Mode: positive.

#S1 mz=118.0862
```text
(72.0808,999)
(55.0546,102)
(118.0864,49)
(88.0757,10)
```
Ion formula C5H12NO2+; adduct and structure open. Retention time: 399 s. CE 40.
Peak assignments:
m/z 118.0864 precursor
m/z 72.0808 C4H10N+
m/z 55.0546 C4H7+

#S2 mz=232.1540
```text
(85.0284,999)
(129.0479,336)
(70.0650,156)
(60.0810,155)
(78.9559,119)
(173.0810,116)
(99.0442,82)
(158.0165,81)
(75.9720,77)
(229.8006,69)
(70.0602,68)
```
Ion formula C11H22NO4+; adduct and structure open. Retention time: 454 s. CE 40.
Peak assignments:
m/z 173.0810 C8H13O4+
m/z 99.0442 C5H7O2+
m/z 85.0284 C4H5O2+
m/z 70.0650 C4H8N+
m/z 60.0810 C3H10N+

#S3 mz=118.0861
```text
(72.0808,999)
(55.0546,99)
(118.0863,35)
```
Ion formula C5H12NO2+; adduct and structure open. Retention time: 388 s. CE 40.
Peak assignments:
m/z 118.0863 precursor
m/z 72.0808 C4H10N+
m/z 55.0546 C4H7+

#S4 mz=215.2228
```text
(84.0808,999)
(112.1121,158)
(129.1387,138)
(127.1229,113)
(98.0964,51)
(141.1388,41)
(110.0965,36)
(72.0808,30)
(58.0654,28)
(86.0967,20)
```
Likely formula C11H26N4 ([M+H]+, ion C11H27N4+). Retention time: 398 s. CE 40.
Peak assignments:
m/z 141.1388 C8H17N2+
m/z 129.1387 C7H17N2+
m/z 127.1229 C7H15N2+
m/z 112.1121 C7H14N+
m/z 98.0964 C6H12N+
m/z 84.0808 C5H10N+
Ranked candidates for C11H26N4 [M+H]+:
C=NCCCNCCCCNCCCN (0.23)
1,4,8,12-tetrazacyclopentadecane, C1CNCCCNCCNCCCNC1 (0.06)
1,4,7,11-tetrazacyclopentadecane, C1CCNCCNCCNCCCNC1 (0.04)
something else (0.67)

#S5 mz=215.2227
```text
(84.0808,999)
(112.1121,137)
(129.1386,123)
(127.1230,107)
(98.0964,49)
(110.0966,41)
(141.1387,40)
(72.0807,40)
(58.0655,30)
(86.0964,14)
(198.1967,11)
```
Likely formula C11H26N4 ([M+H]+, ion C11H27N4+). Retention time: 385 s. CE 40.
Peak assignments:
m/z 129.1386 C7H17N2+
m/z 127.1230 C7H15N2+
m/z 112.1121 C7H14N+
m/z 110.0966 C7H12N+
m/z 98.0964 C6H12N+
m/z 84.0808 C5H10N+
Ranked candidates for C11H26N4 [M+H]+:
C=NCCCNCCCCNCCCN (0.23)
1,4,8,12-tetrazacyclopentadecane, C1CNCCCNCCNCCCNC1 (0.06)
1,4,7,11-tetrazacyclopentadecane, C1CCNCCNCCNCCCNC1 (0.04)
something else (0.67)

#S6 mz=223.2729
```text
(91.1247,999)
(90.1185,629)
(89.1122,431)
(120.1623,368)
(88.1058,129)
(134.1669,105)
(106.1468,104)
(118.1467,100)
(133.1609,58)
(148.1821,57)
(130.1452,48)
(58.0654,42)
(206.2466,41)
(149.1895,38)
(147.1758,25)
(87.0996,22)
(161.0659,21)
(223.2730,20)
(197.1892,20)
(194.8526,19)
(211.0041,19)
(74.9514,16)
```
No annotation. Retention time: 394 s. CE 40.

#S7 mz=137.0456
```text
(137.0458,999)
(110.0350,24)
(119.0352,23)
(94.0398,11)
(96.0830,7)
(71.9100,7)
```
Likely formula C5H4N4O ([M+H]+, ion C5H5N4O+). Retention time: 424 s. CE 40.
Peak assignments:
m/z 137.0458 precursor
m/z 119.0352 C5H3N4+
m/z 110.0350 C4H4N3O+
m/z 94.0398 C4H4N3+
Ranked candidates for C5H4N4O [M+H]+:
Hypoxanthine, Oc1ncnc2nc[nH]c12 (0.36)
Allopurinol, Oc1ncnc2n[nH]cc12 (0.08)
4-hydroxyimidazo[4,5-b]pyrazine, On1ccnc2ncnc1-2 (0.07)
something else (0.49)

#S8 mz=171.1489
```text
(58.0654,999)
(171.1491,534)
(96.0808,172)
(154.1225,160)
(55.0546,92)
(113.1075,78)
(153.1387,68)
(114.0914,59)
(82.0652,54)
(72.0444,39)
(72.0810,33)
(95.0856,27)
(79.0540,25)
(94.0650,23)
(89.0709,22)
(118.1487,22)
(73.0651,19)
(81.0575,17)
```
Likely formula C9H18N2O ([M+H]+, ion C9H19N2O+). Retention time: 401 s. CE 40.
Peak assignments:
m/z 171.1491 precursor
m/z 154.1225 C9H16NO+
m/z 153.1387 C9H17N2+
m/z 114.0914 C6H12NO+
m/z 113.1075 C6H13N2+
m/z 96.0808 C6H10N+
m/z 82.0652 C5H8N+
m/z 58.0654 C3H8N+
m/z 55.0546 C4H7+
Ranked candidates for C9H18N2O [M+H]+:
CC1(C)CC(=NO)CC(C)(C)N1 (0.38)
something else (0.62)

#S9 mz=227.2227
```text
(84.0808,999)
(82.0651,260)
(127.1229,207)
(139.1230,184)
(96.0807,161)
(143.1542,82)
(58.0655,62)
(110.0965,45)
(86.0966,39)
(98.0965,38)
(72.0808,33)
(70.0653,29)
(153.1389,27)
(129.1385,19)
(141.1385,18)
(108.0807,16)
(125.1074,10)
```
Likely formula C12H26N4 ([M+H]+, ion C12H27N4+). Retention time: 382 s. CE 40.
Peak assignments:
m/z 143.1542 C8H19N2+
m/z 139.1230 C8H15N2+
m/z 127.1229 C7H15N2+
m/z 110.0965 C7H12N+
m/z 96.0807 C6H10N+
m/z 84.0808 C5H10N+
m/z 82.0651 C5H8N+
m/z 58.0655 C3H8N+
Ranked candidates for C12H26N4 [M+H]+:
1,5,9,13-tetrazacyclohexadec-13-ene, C1=NCCCNCCCNCCCNCC1 (0.28)
2-[4-(1,3-diazinan-2-yl)butyl]-1,3-diazinane, C1CNC(CCCCC2NCCCN2)NC1 (0.06)
1,4,8,11-tetrazabicyclo[6.6.2]hexadecane, C1CNCCN2CCCNCCN(C1)CC2 (0.05)
1-[4-(1,3-diazinan-2-yl)butyl]-1,3-diazinane, C1CNC(CCCCN2CCCNC2)NC1 (0.03)
something else (0.58)

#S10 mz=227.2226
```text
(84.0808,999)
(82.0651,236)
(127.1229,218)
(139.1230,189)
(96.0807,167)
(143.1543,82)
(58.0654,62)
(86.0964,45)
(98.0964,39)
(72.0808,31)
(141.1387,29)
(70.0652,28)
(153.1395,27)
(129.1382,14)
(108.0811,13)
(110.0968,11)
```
Likely formula C12H26N4 ([M+H]+, ion C12H27N4+). Retention time: 395 s. CE 40.
Peak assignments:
m/z 143.1543 C8H19N2+
m/z 139.1230 C8H15N2+
m/z 127.1229 C7H15N2+
m/z 96.0807 C6H10N+
m/z 86.0964 C5H12N+
m/z 84.0808 C5H10N+
m/z 82.0651 C5H8N+
m/z 58.0654 C3H8N+
Ranked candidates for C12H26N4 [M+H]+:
1,5,9,13-tetrazacyclohexadec-13-ene, C1=NCCCNCCCNCCCNCC1 (0.28)
2-[4-(1,3-diazinan-2-yl)butyl]-1,3-diazinane, C1CNC(CCCCC2NCCCN2)NC1 (0.06)
1,4,8,11-tetrazabicyclo[6.6.2]hexadecane, C1CNCCN2CCCNCCN(C1)CC2 (0.05)
1-[4-(1,3-diazinan-2-yl)butyl]-1,3-diazinane, C1CNC(CCCCN2CCCNC2)NC1 (0.03)
something else (0.58)

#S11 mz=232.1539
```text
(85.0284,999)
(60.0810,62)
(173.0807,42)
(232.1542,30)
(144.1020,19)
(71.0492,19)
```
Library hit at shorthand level: CAR 4:0 | C11H22NO4 | [M]+. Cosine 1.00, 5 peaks. Retention time: 419 s. CE 40.
Peak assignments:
m/z 232.1542 precursor
m/z 173.0807 C8H13O4+
m/z 144.1020 C7H14NO2+
m/z 85.0284 C4H5O2+
m/z 71.0492 C4H7O+
m/z 60.0810 C3H10N+

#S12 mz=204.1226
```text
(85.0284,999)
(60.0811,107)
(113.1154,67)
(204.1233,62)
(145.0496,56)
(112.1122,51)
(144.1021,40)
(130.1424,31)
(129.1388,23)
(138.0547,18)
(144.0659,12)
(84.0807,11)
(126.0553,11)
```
Ion formula C9H18NO4+; adduct and structure open. Retention time: 458 s. CE 40.
Peak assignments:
m/z 204.1233 precursor
m/z 145.0496 C6H9O4+
m/z 144.1021 C7H14NO2+
m/z 112.1122 C7H14N+
m/z 85.0284 C4H5O2+
m/z 60.0811 C3H10N+

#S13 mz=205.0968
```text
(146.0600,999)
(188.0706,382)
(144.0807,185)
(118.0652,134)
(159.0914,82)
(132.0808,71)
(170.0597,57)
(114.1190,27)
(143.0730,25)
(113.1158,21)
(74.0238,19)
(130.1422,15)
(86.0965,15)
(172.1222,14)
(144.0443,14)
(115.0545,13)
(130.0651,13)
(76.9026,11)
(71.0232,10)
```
Tryptophan, C11H12N2O2, [M+H]+, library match (level 2). SMILES NC(Cc1c[nH]c2ccccc12)C(=O)O. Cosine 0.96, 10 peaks. Retention time: 451 s. CE 40.
Peak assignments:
m/z 188.0706 C11H10NO2+
m/z 170.0597 C11H8NO+
m/z 159.0914 C10H11N2+ tryptophan immonium
m/z 146.0600 C9H8NO+
m/z 144.0807 C10H10N+
m/z 144.0443 C9H6NO+
m/z 132.0808 C9H10N+ (piece *Cc1c[nH]c2ccccc12)
m/z 130.0651 C9H8N+ indolylmethyl (quinolinium)
m/z 118.0652 C8H8N+ (piece *c1c[nH]c2ccccc12)
m/z 115.0545 C9H7+
m/z 74.0238 C2H4NO2+

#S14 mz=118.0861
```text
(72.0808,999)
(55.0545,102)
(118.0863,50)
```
Ion formula C5H12NO2+; adduct and structure open. Likely class: Carboxylic acids and derivatives. Retention time: 411 s. CE 40.
Peak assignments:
m/z 118.0863 precursor
m/z 72.0808 C4H10N+
m/z 55.0545 C4H7+

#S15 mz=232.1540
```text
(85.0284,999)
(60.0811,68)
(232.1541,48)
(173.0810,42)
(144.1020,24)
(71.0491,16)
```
C11H22NO4, seen as [M]+: CAR 4:0. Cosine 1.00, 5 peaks. Retention time: 443 s. CE 40.
Peak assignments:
m/z 232.1541 precursor
m/z 173.0810 C8H13O4+
m/z 144.1020 C7H14NO2+
m/z 85.0284 C4H5O2+
m/z 71.0491 C4H7O+
m/z 60.0811 C3H10N+

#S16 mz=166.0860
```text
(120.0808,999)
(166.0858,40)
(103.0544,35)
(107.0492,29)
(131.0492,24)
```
Best structure, with high confidence: Phenylalanine, NC(Cc1ccccc1)C(=O)O (C9H11NO2, [M+H]+). Likely class: Carboxylic acids and derivatives. Retention time: 457 s. CE 40.
Peak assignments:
m/z 166.0858 precursor
m/z 120.0808 C8H10N+ phenylalanine immonium
Ranked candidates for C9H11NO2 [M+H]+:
Phenylalanine, NC(Cc1ccccc1)C(=O)O (0.94)
something else (0.06)

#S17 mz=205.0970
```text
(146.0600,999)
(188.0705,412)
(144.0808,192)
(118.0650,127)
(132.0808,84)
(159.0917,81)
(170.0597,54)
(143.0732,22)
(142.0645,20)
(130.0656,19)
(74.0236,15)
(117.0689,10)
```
Neutral formula C11H12N2O2 ([M+H]+); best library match Tryptophan, SMILES NC(Cc1c[nH]c2ccccc12)C(=O)O. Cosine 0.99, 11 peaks. Retention time: 428 s. CE 40.
Peak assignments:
m/z 188.0705 C11H10NO2+
m/z 170.0597 C11H8NO+
m/z 159.0917 C10H11N2+ tryptophan immonium
m/z 146.0600 C9H8NO+
m/z 144.0808 C10H10N+
m/z 142.0645 C10H8N+
m/z 132.0808 C9H10N+ (piece *Cc1c[nH]c2ccccc12)
m/z 130.0656 C9H8N+ indolylmethyl (quinolinium)
m/z 118.0650 C8H8N+ (piece *c1c[nH]c2ccccc12)
m/z 74.0236 C2H4NO2+

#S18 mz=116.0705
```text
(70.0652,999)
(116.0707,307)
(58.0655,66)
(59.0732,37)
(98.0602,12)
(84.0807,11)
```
Likely formula C5H9NO2 ([M+H]+, ion C5H10NO2+). Retention time: 425 s. CE 40.
Peak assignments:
m/z 116.0707 precursor
m/z 70.0652 C4H8N+
m/z 58.0655 C3H8N+
Ranked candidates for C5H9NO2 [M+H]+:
Proline, O=C(O)C1CCCN1 (0.47)
4-iminopentanoic acid, CC(=N)CCC(=O)O (0.06)
something else (0.47)

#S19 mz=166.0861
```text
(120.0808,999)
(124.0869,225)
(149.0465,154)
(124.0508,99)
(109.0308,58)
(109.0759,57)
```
Likely formula C9H11NO2 ([M+H]+, ion C9H12NO2+). Retention time: 419 s. CE 40.
Peak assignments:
m/z 120.0808 C8H10N+
Ranked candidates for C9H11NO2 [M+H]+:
Phenylalanine, NC(Cc1ccccc1)C(=O)O (0.27)
something else (0.73)

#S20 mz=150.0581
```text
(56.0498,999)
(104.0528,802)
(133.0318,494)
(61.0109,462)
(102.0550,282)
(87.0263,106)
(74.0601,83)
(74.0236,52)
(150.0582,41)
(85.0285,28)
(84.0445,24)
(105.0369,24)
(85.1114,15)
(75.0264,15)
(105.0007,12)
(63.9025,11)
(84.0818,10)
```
Neutral formula C5H11NO2S ([M+H]+); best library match Methionine, SMILES CSCCC(N)C(=O)O. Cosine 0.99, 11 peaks. Retention time: 453 s. CE 40.
Peak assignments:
m/z 150.0582 precursor
m/z 133.0318 C5H9O2S+
m/z 105.0369 C4H9OS+
m/z 104.0528 C4H10NS+
m/z 102.0550 C4H8NO2+
m/z 87.0263 C4H7S+
m/z 85.0285 C4H5O2+
m/z 84.0445 C4H6NO+
m/z 74.0601 C3H8NO+
m/z 74.0236 C2H4NO2+
m/z 61.0109 C2H5S+
m/z 56.0498 C3H6N+

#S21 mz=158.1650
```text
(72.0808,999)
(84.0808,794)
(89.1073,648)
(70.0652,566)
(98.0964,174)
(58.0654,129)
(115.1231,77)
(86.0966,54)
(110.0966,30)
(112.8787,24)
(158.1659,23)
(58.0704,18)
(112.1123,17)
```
Likely formula C8H19N3 ([M+H]+, ion C8H20N3+). Retention time: 405 s. CE 40.
Peak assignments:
m/z 158.1659 precursor
m/z 115.1231 C6H15N2+
m/z 98.0964 C6H12N+
m/z 89.1073 C4H13N2+
m/z 86.0966 C5H12N+
m/z 84.0808 C5H10N+
m/z 72.0808 C4H10N+
m/z 70.0652 C4H8N+
m/z 58.0654 C3H8N+
Ranked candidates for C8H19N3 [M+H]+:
NCC=CCNCCCCN (in silico) (0.15)
CNCCCNCC=CCN (in silico) (0.03)
something else (0.82)

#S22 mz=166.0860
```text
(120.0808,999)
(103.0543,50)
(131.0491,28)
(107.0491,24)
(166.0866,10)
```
Best structure, with high confidence: Phenylalanine, NC(Cc1ccccc1)C(=O)O (C9H11NO2, [M+H]+). Retention time: 431 s. CE 40.
Peak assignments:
m/z 166.0866 precursor
m/z 120.0808 C8H10N+ phenylalanine immonium
m/z 103.0543 C8H7+
Ranked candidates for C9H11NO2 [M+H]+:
Phenylalanine, NC(Cc1ccccc1)C(=O)O (0.94)
something else (0.06)

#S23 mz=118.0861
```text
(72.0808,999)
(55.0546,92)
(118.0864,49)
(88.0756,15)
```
Ion formula C5H12NO2+; adduct and structure open. Retention time: 422 s. CE 40.
Peak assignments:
m/z 118.0864 precursor
m/z 72.0808 C4H10N+
m/z 55.0546 C4H7+

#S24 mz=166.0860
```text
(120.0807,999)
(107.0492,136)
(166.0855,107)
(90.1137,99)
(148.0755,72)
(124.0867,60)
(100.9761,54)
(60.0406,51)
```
Likely formula C9H11NO2 ([M+H]+, ion C9H12NO2+). Retention time: 408 s. CE 40.
Peak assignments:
m/z 166.0855 precursor
m/z 148.0755 C9H10NO+
m/z 120.0807 C8H10N+
m/z 107.0492 C7H7O+

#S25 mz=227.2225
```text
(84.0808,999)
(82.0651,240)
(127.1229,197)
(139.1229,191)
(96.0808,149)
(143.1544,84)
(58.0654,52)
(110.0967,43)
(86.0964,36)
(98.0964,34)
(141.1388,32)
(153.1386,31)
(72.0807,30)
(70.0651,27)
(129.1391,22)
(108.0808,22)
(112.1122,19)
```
Likely formula C12H26N4 ([M+H]+, ion C12H27N4+). Retention time: 408 s. CE 40.
Peak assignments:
m/z 143.1544 C8H19N2+
m/z 139.1229 C8H15N2+
m/z 127.1229 C7H15N2+
m/z 110.0967 C7H12N+
m/z 96.0808 C6H10N+
m/z 84.0808 C5H10N+
m/z 82.0651 C5H8N+
m/z 58.0654 C3H8N+
Ranked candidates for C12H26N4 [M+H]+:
1,5,9,13-tetrazacyclohexadec-13-ene, C1=NCCCNCCCNCCCNCC1 (0.28)
2-[4-(1,3-diazinan-2-yl)butyl]-1,3-diazinane, C1CNC(CCCCC2NCCCN2)NC1 (0.06)
1,4,8,11-tetrazabicyclo[6.6.2]hexadecane, C1CNCCN2CCCNCCN(C1)CC2 (0.05)
1-[4-(1,3-diazinan-2-yl)butyl]-1,3-diazinane, C1CNC(CCCCN2CCCNC2)NC1 (0.03)
something else (0.58)

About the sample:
Sample origin: Mus musculus
MS platform: Thermo Q Exactive Orbitrap
Sample: genotype: myeloid Arg1 knockout (LysM-Cre; Arg1fl/fl); material: tumor interstitial fluid (pancreatic ductal adenocarcinoma); chromatography: HILIC; XBridge Amide (100 x 4.6mm,3.5um)
Study: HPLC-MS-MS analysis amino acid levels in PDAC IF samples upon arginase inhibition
